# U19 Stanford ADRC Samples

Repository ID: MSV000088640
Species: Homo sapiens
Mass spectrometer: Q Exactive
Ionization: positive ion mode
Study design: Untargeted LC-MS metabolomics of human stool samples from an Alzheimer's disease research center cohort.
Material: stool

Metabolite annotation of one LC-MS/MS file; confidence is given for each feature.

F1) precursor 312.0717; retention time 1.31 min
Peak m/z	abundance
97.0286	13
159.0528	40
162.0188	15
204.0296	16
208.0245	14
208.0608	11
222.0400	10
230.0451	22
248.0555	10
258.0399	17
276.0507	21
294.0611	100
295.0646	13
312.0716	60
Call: Composition C13H14NO8+; not identified further.
Peaks:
m/z 312.0716 precursor
m/z 294.0611 C13H12NO7+
m/z 276.0507 C13H10NO6+
m/z 258.0399 C13H8NO5+
m/z 248.0555 C12H10NO5+
m/z 230.0451 C12H8NO4+
m/z 222.0400 C10H8NO5+
m/z 208.0608 C10H10NO4+
m/z 208.0245 C9H6NO5+
m/z 204.0296 C10H6NO4+
m/z 97.0286 C5H5O2+

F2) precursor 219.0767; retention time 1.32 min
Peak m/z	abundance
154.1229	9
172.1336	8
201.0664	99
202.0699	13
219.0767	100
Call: C11H11N2O3+; most likely C11H10N2O3 as [M+H]+. No structure assigned.
Peaks:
m/z 219.0767 precursor
m/z 201.0664 C11H9N2O2+

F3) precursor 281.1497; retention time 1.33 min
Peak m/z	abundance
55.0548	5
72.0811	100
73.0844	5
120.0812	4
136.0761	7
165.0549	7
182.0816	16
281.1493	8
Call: [M+H]+, C14H20N2O4, O=C(NC(Cc1ccc(O)cc1)C(=O)O)C(N)C(C)C, Val-Tyr [level 2]. (Organic acids and derivatives > Carboxylic acids and derivatives).
Peaks:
m/z 281.1493 precursor
m/z 182.0816 C9H12NO3+ from *NC(Cc1ccc(O)cc1)C(=O)O
m/z 165.0549 C9H9O3+ from *C(Cc1ccc(O)cc1)C(=O)O
m/z 136.0761 C8H10NO+ tyrosine immonium
m/z 72.0811 C4H10N+ valine immonium
m/z 55.0548 C4H7+

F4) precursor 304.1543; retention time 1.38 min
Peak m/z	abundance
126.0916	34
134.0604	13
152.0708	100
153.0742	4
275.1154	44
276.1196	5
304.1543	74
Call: C17H22NO4+; most likely C17H21NO4 as [M+H]+. No structure assigned.
Ranked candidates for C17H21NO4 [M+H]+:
0.25 fenoterol, CC(Cc1ccc(O)cc1)NCC(O)c1cc(O)cc(O)c1
0.03 CCOC(=O)C1=C(C)NC(C)=CC1c1ccc(O)c(OC)c1
0.72 not listed
Peaks:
m/z 304.1543 precursor
m/z 275.1154 C15H17NO4+•
m/z 152.0708 C8H10NO2+
m/z 134.0604 C8H8NO+
m/z 126.0916 C7H12NO+

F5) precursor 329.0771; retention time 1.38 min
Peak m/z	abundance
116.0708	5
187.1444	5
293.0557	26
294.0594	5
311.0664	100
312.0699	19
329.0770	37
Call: C16H13N2O6+; most likely C16H12N2O6 as [M+H]+. No structure assigned.
Ranked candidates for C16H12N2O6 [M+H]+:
0.16 Actinocin, Cc1c2oc3c(C)ccc(C(=O)O)c3nc-2c(C(=O)O)c(N)c1=O
0.10 O=C(O)c1cccc(N=CC=Nc2cccc(C(=O)O)c2O)c1O
0.05 O=C(O)c1cc(N=CC=Nc2ccc(O)c(C(=O)O)c2)ccc1O
0.04 O=C(O)c1ccc(N=CC=Nc2ccc(C(=O)O)c(O)c2)cc1O
0.65 not listed
Peaks:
m/z 329.0770 precursor
m/z 311.0664 C16H11N2O5+
m/z 293.0557 C16H9N2O4+

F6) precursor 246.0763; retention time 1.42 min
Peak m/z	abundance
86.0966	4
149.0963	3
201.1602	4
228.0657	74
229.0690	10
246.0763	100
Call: Tentative composition C13H12NO4+.
Peaks:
m/z 246.0763 precursor
m/z 228.0657 C13H10NO3+

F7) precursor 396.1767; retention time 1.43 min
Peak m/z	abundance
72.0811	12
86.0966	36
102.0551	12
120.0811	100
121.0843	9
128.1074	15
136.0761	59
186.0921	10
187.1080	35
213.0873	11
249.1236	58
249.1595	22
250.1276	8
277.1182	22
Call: C18H26N3O7+; most likely C18H25N3O7 as [M+H]+. No structure assigned. Likely class: Polypeptides.
Ranked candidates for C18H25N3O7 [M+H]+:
0.49 Val-Asp-Tyr, CC(C)C(N)C(=O)NC(CC(=O)O)C(=O)NC(Cc1ccc(O)cc1)C(=O)O
0.51 not listed
Peaks:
m/z 277.1182 C14H17N2O4+
m/z 249.1595 C14H21N2O2+
m/z 249.1236 C13H17N2O3+
m/z 213.0873 C9H13N2O4+
m/z 187.1080 C8H15N2O3+
m/z 186.0921 C12H12NO+
m/z 136.0761 C8H10NO+
m/z 128.1074 C7H14NO+
m/z 120.0811 C8H10N+
m/z 102.0551 C4H8NO2+
m/z 86.0966 C5H12N+
m/z 72.0811 C4H10N+

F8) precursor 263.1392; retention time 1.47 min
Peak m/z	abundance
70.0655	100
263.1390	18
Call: Composition C14H19N2O3+; not identified further. Likely class: Carboxylic acids and derivatives.
Peaks:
m/z 263.1390 precursor
m/z 70.0655 C4H8N+

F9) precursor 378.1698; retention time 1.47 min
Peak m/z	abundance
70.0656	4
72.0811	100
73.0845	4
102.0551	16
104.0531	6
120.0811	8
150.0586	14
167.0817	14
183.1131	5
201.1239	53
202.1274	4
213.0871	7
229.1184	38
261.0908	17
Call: C15H28N3O6S+; most likely C15H27N3O6S as [M+H]+. No structure assigned. Likely class: Polypeptides.
Ranked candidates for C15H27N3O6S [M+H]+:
0.50 Val-Glu-Met, CSCCC(NC(=O)C(CCC(=O)O)NC(=O)C(N)C(C)C)C(=O)O
0.50 not listed
Peaks:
m/z 261.0908 C10H17N2O4S+
m/z 229.1184 C10H17N2O4+
m/z 213.0871 C9H13N2O4+
m/z 201.1239 C9H17N2O3+
m/z 183.1131 C9H15N2O2+
m/z 167.0817 C8H11N2O2+
m/z 150.0586 C5H12NO2S+
m/z 120.0811 C8H10N+
m/z 104.0531 C4H10NS+
m/z 102.0551 C4H8NO2+
m/z 72.0811 C4H10N+
m/z 70.0656 C4H8N+

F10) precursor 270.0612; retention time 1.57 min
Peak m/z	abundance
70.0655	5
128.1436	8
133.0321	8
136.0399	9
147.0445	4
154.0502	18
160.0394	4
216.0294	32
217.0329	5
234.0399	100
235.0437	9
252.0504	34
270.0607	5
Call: C11H12NO7+; most likely C11H11NO7 as [M+H]+. No structure assigned.
Peaks:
m/z 270.0607 precursor
m/z 252.0504 C11H10NO6+
m/z 234.0399 C11H8NO5+
m/z 216.0294 C11H6NO4+
m/z 160.0394 C9H6NO2+
m/z 154.0502 C7H8NO3+
m/z 147.0445 C9H7O2+
m/z 136.0399 C7H6NO2+
m/z 70.0655 C4H8N+

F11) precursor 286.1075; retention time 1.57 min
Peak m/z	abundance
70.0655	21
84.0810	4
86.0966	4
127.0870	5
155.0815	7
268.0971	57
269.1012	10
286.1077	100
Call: C16H16NO4+; most likely C16H15NO4 as [M+H]+. No structure assigned.
Ranked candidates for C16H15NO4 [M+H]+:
0.47 Coumarin 343, O=C(O)c1cc2cc3c4c(c2oc1=O)CCCN4CCC3
0.05 OC1c2cc3c(cc2C24C=CC5CC2N1CC4O5)OCO3
0.48 not listed
Peaks:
m/z 286.1077 precursor
m/z 268.0971 C16H14NO3+
m/z 84.0810 C5H10N+
m/z 70.0655 C4H8N+

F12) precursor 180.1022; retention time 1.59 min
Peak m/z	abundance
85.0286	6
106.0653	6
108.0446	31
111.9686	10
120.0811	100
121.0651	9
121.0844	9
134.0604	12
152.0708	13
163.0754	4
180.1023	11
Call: [M+H]+ of C10H13NO2: Methyl l-phenylalaninate, COC(=O)C(N)Cc1ccccc1. Likely class: Carboxylic acids and derivatives.
Ranked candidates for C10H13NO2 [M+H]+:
0.90 Methyl l-phenylalaninate, COC(=O)C(N)Cc1ccccc1
0.10 not listed
Peaks:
m/z 180.1023 precursor
m/z 163.0754 C10H11O2+
m/z 152.0708 C8H10NO2+
m/z 134.0604 C8H8NO+
m/z 121.0651 C8H9O+
m/z 120.0811 C8H10N+ phenylalanine immonium
m/z 108.0446 C6H6NO+
m/z 106.0653 C7H8N+
m/z 85.0286 C4H5O2+

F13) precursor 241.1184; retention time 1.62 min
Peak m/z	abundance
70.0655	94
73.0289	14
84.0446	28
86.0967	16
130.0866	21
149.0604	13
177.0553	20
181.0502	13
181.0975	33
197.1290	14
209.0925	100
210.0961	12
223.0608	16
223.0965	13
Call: C11H17N2O4+; most likely C11H16N2O4 as [M+H]+. No structure assigned. Likely class: Carboxylic acids and derivatives.
Peaks:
m/z 209.0925 C10H13N2O3+
m/z 197.1290 C10H17N2O2+
m/z 181.0975 C9H13N2O2+
m/z 181.0502 C9H9O4+
m/z 177.0553 C10H9O3+
m/z 149.0604 C9H9O2+
m/z 130.0866 C6H12NO2+
m/z 86.0967 C5H12N+
m/z 84.0446 C4H6NO+
m/z 73.0289 C3H5O2+
m/z 70.0655 C4H8N+

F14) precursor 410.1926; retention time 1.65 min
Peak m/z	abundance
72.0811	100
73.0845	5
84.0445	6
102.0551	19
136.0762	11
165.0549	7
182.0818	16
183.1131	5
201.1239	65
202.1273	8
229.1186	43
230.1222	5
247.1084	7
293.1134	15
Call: C19H28N3O7+; most likely C19H27N3O7 as [M+H]+. No structure assigned. Likely class: Polypeptides.
Ranked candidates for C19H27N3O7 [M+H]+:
0.44 Val-Glu-Tyr, CC(C)C(N)C(=O)NC(CCC(=O)O)C(=O)NC(Cc1ccc(O)cc1)C(=O)O
0.05 Glu-Val-Tyr, CC(C)C(NC(=O)C(N)CCC(=O)O)C(=O)NC(Cc1ccc(O)cc1)C(=O)O
0.51 not listed
Peaks:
m/z 293.1134 C14H17N2O5+
m/z 247.1084 C13H15N2O3+
m/z 229.1186 C10H17N2O4+
m/z 201.1239 C9H17N2O3+
m/z 183.1131 C9H15N2O2+
m/z 182.0818 C9H12NO3+
m/z 165.0549 C9H9O3+
m/z 136.0762 C8H10NO+
m/z 102.0551 C4H8NO2+
m/z 84.0445 C4H6NO+
m/z 72.0811 C4H10N+

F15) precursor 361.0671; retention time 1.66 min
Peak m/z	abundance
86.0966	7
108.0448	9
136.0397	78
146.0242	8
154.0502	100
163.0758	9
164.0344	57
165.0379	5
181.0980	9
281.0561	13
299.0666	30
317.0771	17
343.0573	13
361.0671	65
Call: Formula C16H12N2O8 ([M+H]+), rings plus double bonds: 12. No structure assigned.
Peaks:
m/z 361.0671 precursor
m/z 343.0573 C16H11N2O7+
m/z 317.0771 C15H13N2O6+
m/z 299.0666 C15H11N2O5+
m/z 281.0561 C15H9N2O4+
m/z 164.0344 C8H6NO3+
m/z 154.0502 C7H8NO3+
m/z 136.0397 C7H6NO2+
m/z 108.0448 C6H6NO+

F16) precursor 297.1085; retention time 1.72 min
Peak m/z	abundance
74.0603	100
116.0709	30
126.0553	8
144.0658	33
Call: C13H17N2O6+; most likely C13H16N2O6 as [M+H]+. No structure assigned.
Peaks:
m/z 144.0658 C6H10NO3+
m/z 126.0553 C6H8NO2+
m/z 116.0709 C5H10NO2+
m/z 74.0603 C3H8NO+

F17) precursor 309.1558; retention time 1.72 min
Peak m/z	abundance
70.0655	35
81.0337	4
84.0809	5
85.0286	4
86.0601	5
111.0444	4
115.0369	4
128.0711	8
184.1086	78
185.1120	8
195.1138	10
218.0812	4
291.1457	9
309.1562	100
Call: Tentative composition C14H21N4O4+.
Ranked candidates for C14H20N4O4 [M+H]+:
0.34 O=C1NCC(=O)N2CCCC2C(=O)NCC(=O)N2CCCC12
0.06 O=C1CNC(=O)C2CCCN2C(=O)C2CCCN2C(=O)CN1 (in silico)
0.60 not listed
Peaks:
m/z 309.1562 precursor
m/z 291.1457 C14H19N4O3+
m/z 218.0812 C12H12NO3+
m/z 195.1138 C10H15N2O2+
m/z 184.1086 C8H14N3O2+
m/z 128.0711 C6H10NO2+
m/z 111.0444 C6H7O2+
m/z 86.0601 C4H8NO+
m/z 85.0286 C4H5O2+
m/z 84.0809 C5H10N+
m/z 81.0337 C5H5O+
m/z 70.0655 C4H8N+

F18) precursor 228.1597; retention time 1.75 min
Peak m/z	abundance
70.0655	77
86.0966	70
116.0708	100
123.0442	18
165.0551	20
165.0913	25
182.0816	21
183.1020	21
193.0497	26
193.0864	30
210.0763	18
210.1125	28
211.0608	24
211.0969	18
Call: Composition C12H22NO3+; not identified further. Likely class: Carboxylic acids and derivatives.
Peaks:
m/z 183.1020 C10H15O3+
m/z 165.0913 C10H13O2+
m/z 123.0442 C7H7O2+
m/z 116.0708 C5H10NO2+
m/z 86.0966 C5H12N+
m/z 70.0655 C4H8N+

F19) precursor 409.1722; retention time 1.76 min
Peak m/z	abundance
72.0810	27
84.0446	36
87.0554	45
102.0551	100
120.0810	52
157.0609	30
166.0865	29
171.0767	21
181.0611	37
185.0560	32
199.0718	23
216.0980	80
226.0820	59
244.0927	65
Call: C18H25N4O7+; most likely C18H24N4O7 as [M+H]+. No structure assigned.
Ranked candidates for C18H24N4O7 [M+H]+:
0.49 Asn-Glu-Phe, NC(=O)CC(N)C(=O)NC(CCC(=O)O)C(=O)NC(Cc1ccccc1)C(=O)O
0.51 not listed
Peaks:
m/z 244.0927 C9H14N3O5+
m/z 226.0820 C9H12N3O4+
m/z 216.0980 C8H14N3O4+
m/z 199.0718 C8H11N2O4+
m/z 185.0560 C7H9N2O4+
m/z 181.0611 C8H9N2O3+
m/z 171.0767 C7H11N2O3+
m/z 166.0865 C9H12NO2+
m/z 157.0609 C6H9N2O3+
m/z 120.0810 C8H10N+
m/z 102.0551 C4H8NO2+
m/z 87.0554 C3H7N2O+
m/z 84.0446 C4H6NO+
m/z 72.0810 C4H10N+

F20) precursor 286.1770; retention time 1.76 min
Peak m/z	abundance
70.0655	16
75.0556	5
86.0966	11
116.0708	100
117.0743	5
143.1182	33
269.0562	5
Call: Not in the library, but it fragments like Valylproline (CC(C)C(N)C(=O)N1CCCC1C(=O)O) offset by +71.0371 = +C3H5NO. 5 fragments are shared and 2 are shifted. Likely C13H23N3O4, observed as [M+H]+. The link is tentative.
Peaks:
m/z 143.1182 C7H15N2O+
m/z 116.0708 C5H10NO2+
m/z 86.0966 C5H12N+
m/z 70.0655 C4H8N+
